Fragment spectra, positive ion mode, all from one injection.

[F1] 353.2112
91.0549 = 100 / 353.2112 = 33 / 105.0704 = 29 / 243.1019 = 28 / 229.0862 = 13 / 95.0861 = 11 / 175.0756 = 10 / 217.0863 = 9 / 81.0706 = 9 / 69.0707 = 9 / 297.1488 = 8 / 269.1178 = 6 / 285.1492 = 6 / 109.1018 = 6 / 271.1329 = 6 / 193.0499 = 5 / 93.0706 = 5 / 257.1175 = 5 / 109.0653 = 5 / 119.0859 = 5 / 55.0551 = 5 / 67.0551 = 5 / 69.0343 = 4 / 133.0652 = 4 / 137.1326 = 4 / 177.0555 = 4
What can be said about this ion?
Composition C23H29O3+; not identified further. Estimated probability 0.99. Collision energy 27.5.
Fragment ions: 353.2112 precursor | 297.1488 C19H21O3+ | 285.1492 C18H21O3+ | 271.1329 C17H19O3+ | 269.1178 C17H17O3+ | 257.1175 C16H17O3+ | 243.1019 C15H15O3+ | 229.0862 C14H13O3+ | 217.0863 C13H13O3+ | 177.0555 C10H9O3+ | 175.0756 C11H11O2+ | 137.1326 C10H17+ | 133.0652 C9H9O+ | 119.0859 C9H11+ | 109.1018 C8H13+ | 109.0653 C7H9O+ | 105.0704 C8H9+ | 95.0861 C7H11+ | 93.0706 C7H9+ | 91.0549 C7H7+ | 81.0706 C6H9+ | 69.0707 C5H9+ | 69.0343 C4H5O+ | 67.0551 C5H7+ | 55.0551 C4H7+

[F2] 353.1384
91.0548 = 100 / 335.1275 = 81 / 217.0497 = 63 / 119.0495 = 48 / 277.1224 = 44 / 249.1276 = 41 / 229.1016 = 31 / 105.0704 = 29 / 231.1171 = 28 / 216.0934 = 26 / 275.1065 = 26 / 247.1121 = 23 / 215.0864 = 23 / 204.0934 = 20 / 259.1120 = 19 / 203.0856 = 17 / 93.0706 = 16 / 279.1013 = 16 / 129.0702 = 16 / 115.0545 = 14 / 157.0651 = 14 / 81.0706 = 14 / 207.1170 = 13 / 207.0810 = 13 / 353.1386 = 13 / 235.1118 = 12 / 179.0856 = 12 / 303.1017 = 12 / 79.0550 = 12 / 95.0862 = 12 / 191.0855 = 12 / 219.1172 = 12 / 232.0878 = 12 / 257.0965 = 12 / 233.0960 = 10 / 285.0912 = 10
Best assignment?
Composition C21H21O5+; not identified further. Estimated probability 0.97. Collision energy 27.5.
Fragment ions: 353.1386 precursor | 335.1275 C21H19O4+ | 303.1017 C20H15O3+ | 285.0912 C20H13O2+ | 279.1013 C18H15O3+ | 277.1224 C19H17O2+ | 275.1065 C19H15O2+ | 259.1120 C19H15O+ | 257.0965 C19H13O+ | 249.1276 C18H17O+ | 247.1121 C18H15O+ | 235.1118 C17H15O+ | 233.0960 C17H13O+ | 232.0878 C17H12O+• | 231.1171 C18H15+ | 229.1016 C18H13+ | 219.1172 C17H15+ | 217.0497 C12H9O4+ | 216.0934 C17H12+• | 215.0864 C17H11+ | 207.1170 C16H15+ | 207.0810 C15H11O+ | 204.0934 C16H12+• | 203.0856 C16H11+ | 191.0855 C15H11+ | 179.0856 C14H11+ | 157.0651 C11H9O+ | 129.0702 C10H9+ | 119.0495 C8H7O+ | 115.0545 C9H7+ | 105.0704 C8H9+ | 95.0862 C7H11+ | 93.0706 C7H9+ | 91.0548 C7H7+ | 81.0706 C6H9+ | 79.0550 C6H7+

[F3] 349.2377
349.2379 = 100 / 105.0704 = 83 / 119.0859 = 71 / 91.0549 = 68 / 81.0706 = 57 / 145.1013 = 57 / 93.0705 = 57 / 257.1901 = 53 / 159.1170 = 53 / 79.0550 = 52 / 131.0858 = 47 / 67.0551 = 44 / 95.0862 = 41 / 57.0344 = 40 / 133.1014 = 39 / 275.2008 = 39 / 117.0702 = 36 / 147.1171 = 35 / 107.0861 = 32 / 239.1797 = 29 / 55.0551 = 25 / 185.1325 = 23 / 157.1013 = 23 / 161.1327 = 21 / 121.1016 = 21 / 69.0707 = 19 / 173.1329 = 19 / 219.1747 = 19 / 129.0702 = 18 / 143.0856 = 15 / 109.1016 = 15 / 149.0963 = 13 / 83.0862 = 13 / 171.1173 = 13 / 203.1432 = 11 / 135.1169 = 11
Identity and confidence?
Composition C21H33O4+; not identified further. Estimated probability 1.00. Collision energy 27.5.
Fragment ions: 349.2379 precursor | 275.2008 C18H27O2+ | 257.1901 C18H25O+ | 239.1797 C18H23+ | 219.1747 C15H23O+ | 203.1432 C14H19O+ | 185.1325 C14H17+ | 173.1329 C13H17+ | 171.1173 C13H15+ | 161.1327 C12H17+ | 159.1170 C12H15+ | 157.1013 C12H13+ | 149.0963 C10H13O+ | 147.1171 C11H15+ | 145.1013 C11H13+ | 143.0856 C11H11+ | 135.1169 C10H15+ | 133.1014 C10H13+ | 131.0858 C10H11+ | 129.0702 C10H9+ | 121.1016 C9H13+ | 119.0859 C9H11+ | 117.0702 C9H9+ | 109.1016 C8H13+ | 107.0861 C8H11+ | 105.0704 C8H9+ | 95.0862 C7H11+ | 93.0705 C7H9+ | 91.0549 C7H7+ | 83.0862 C6H11+ | 81.0706 C6H9+ | 79.0550 C6H7+ | 69.0707 C5H9+ | 67.0551 C5H7+ | 57.0344 C3H5O+ | 55.0551 C4H7+

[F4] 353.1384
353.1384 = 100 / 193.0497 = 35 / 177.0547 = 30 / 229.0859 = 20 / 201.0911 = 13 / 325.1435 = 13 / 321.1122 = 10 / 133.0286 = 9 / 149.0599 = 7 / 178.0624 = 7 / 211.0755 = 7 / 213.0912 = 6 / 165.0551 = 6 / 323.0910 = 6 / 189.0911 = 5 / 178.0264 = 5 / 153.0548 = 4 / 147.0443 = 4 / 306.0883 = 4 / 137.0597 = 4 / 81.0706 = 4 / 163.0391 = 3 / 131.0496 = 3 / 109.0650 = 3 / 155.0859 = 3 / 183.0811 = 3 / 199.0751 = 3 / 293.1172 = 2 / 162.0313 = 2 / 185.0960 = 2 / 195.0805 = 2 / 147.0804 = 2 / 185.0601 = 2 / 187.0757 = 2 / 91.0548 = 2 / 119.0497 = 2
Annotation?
Composition C21H21O5+; not identified further. Class: Isoflavonoids. Estimated probability 1.00. Collision energy 27.5.
Fragment ions: 353.1384 precursor | 325.1435 C20H21O4+ | 323.0910 C19H15O5+ | 321.1122 C20H17O4+ | 306.0883 C19H14O4+• | 293.1172 C19H17O3+ | 229.0859 C14H13O3+ | 213.0912 C14H13O2+ | 211.0755 C14H11O2+ | 201.0911 C13H13O2+ | 199.0751 C13H11O2+ | 195.0805 C14H11O+ | 193.0497 C10H9O4+ | 189.0911 C12H13O2+ | 187.0757 C12H11O2+ | 185.0960 C13H13O+ | 185.0601 C12H9O2+ | 183.0811 C13H11O+ | 178.0624 C10H10O3+• | 178.0264 C9H6O4+• | 177.0547 C10H9O3+ | 165.0551 C9H9O3+ | 163.0391 C9H7O3+ | 155.0859 C12H11+ | 153.0548 C8H9O3+ | 149.0599 C9H9O2+ | 147.0804 C10H11O+ | 147.0443 C9H7O2+ | 137.0597 C8H9O2+ | 133.0286 C8H5O2+ | 131.0496 C9H7O+ | 119.0497 C8H7O+ | 109.0650 C7H9O+ | 91.0548 C7H7+ | 81.0706 C6H9+

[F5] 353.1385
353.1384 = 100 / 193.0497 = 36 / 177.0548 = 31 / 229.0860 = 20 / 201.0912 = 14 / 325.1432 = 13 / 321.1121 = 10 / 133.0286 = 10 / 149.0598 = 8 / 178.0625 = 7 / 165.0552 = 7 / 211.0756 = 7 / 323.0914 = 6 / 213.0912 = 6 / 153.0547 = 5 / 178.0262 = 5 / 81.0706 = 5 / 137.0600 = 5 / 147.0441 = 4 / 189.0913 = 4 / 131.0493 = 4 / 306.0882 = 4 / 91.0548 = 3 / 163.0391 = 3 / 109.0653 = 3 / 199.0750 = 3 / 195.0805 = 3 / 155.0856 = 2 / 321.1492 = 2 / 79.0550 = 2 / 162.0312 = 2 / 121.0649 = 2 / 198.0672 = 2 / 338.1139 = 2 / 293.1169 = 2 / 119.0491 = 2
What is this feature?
Composition C21H21O5+; not identified further. Estimated probability 1.00. Collision energy 27.5.
Fragment ions: 353.1384 precursor | 325.1432 C20H21O4+ | 323.0914 C19H15O5+ | 321.1121 C20H17O4+ | 293.1169 C19H17O3+ | 229.0860 C14H13O3+ | 213.0912 C14H13O2+ | 211.0756 C14H11O2+ | 201.0912 C13H13O2+ | 199.0750 C13H11O2+ | 195.0805 C14H11O+ | 193.0497 C10H9O4+ | 189.0913 C12H13O2+ | 178.0625 C10H10O3+• | 178.0262 C9H6O4+• | 177.0548 C10H9O3+ | 165.0552 C9H9O3+ | 163.0391 C9H7O3+ | 155.0856 C12H11+ | 153.0547 C8H9O3+ | 149.0598 C9H9O2+ | 147.0441 C9H7O2+ | 137.0600 C8H9O2+ | 133.0286 C8H5O2+ | 131.0493 C9H7O+ | 121.0649 C8H9O+ | 119.0491 C8H7O+ | 109.0653 C7H9O+ | 91.0548 C7H7+ | 81.0706 C6H9+ | 79.0550 C6H7+

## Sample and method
Organism listed for the study: Amorpha fruticosa
MS platform: Q Exactive
Data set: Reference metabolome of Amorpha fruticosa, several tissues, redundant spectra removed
